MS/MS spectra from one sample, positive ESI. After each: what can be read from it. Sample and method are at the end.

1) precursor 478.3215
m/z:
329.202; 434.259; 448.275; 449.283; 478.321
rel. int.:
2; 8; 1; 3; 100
Ion C33H40N3+, likely [M+H]+ of C33H39N3; structure open. Likely class: Benzene and substituted derivatives. Estimated probability 0.92. CE 27.5.
Ranked candidates: CCN=C1C=CC(=C(c2ccc(N(CC)CC)cc2)c2ccc(N(CC)CC)cc2)c2ccccc21 as [M+H]+ 0.46 | cascade blue, CCNc1cc(C(=C2C=CC(=[N+](CC)CC)C=C2)c2ccc(N(CC)CC)cc2)cc2ccccc12 as [M]+ 0.15 | CCN(CC)c1ccc(C(c2ccc(N(CC)CC)cc2)c2ccc(N3CC3)c3ccccc23)cc1 as [M+H]+ 0.05 | not listed 0.34

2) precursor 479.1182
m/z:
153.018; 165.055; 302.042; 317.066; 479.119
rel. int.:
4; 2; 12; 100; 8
The ion is C22H23O12+. Likely class: Flavonoids. Estimated probability 1.00. CE 27.5.

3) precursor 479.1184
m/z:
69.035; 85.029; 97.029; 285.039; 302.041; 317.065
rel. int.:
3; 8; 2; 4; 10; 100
The ion is C22H23O12+. Estimated probability 1.00. CE 27.5.

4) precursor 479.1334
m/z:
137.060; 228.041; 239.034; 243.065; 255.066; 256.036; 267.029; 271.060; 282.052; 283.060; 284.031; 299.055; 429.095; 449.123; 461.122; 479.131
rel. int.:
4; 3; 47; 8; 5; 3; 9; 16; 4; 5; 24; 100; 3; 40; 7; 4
The ion is C26H23O9+. Estimated probability 0.99. CE 27.5.

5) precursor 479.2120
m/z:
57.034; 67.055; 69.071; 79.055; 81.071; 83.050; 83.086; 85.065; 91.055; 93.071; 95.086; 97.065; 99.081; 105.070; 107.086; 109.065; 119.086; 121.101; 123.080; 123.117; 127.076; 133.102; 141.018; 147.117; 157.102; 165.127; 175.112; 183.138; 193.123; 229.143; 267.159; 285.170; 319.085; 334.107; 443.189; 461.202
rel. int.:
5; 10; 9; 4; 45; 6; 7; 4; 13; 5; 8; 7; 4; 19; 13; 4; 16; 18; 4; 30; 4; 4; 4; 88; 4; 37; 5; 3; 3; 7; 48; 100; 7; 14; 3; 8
Ion C21H35O12+, likely [M+H]+ of C21H34O12; structure open. Estimated probability 0.82. CE 27.5.

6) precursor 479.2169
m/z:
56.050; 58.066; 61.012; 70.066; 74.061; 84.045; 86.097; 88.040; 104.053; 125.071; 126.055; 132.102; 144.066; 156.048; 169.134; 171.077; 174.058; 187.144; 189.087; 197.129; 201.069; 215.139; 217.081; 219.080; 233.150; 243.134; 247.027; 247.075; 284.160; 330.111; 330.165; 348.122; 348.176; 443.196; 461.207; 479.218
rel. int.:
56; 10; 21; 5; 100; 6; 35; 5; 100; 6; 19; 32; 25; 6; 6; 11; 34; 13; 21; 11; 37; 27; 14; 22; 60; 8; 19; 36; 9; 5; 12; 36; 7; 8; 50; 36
Assigned ions: 233.150 C10H21N2O4+, 104.053 C4H10NS+, 74.061 C3H8NO+. Ion C19H35N4O8S+, likely [M+H]+ of C19H34N4O8S; structure open. Estimated probability 1.00. CE 27.5.
Ranked candidates for C19H34N4O8S [M+H]+: CSCCC(N)C(=O)NC(CC(=O)O)C(=O)NC(C(=O)NC(CC(C)C)C(=O)O)C(C)O (in silico) 0.13 | CCC(C)C(NC(=O)C(NC(=O)C(CC(=O)O)NC(=O)C(N)CCSC)C(C)O)C(=O)O (in silico) 0.04 | not listed 0.83

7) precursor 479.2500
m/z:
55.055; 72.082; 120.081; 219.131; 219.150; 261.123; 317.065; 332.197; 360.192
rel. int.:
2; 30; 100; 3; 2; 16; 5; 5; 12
Ion C23H35N4O7+, likely [M+H]+ of C23H34N4O7; structure open. Estimated probability 0.94. CE 27.5.

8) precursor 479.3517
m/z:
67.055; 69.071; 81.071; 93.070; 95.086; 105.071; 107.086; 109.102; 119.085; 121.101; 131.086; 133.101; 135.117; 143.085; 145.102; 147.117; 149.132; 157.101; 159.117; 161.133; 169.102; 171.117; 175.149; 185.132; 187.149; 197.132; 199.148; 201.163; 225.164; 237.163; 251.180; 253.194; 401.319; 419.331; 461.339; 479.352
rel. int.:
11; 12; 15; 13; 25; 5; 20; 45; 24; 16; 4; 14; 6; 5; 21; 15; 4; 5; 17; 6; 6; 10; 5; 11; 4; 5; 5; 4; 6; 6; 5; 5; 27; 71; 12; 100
The ion is C32H47O3+. Likely class: Prenol lipids. Estimated probability 1.00. CE 27.5.

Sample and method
Organism listed for the study: Astragalus membranaceus
Instrument: Q Exactive
Title: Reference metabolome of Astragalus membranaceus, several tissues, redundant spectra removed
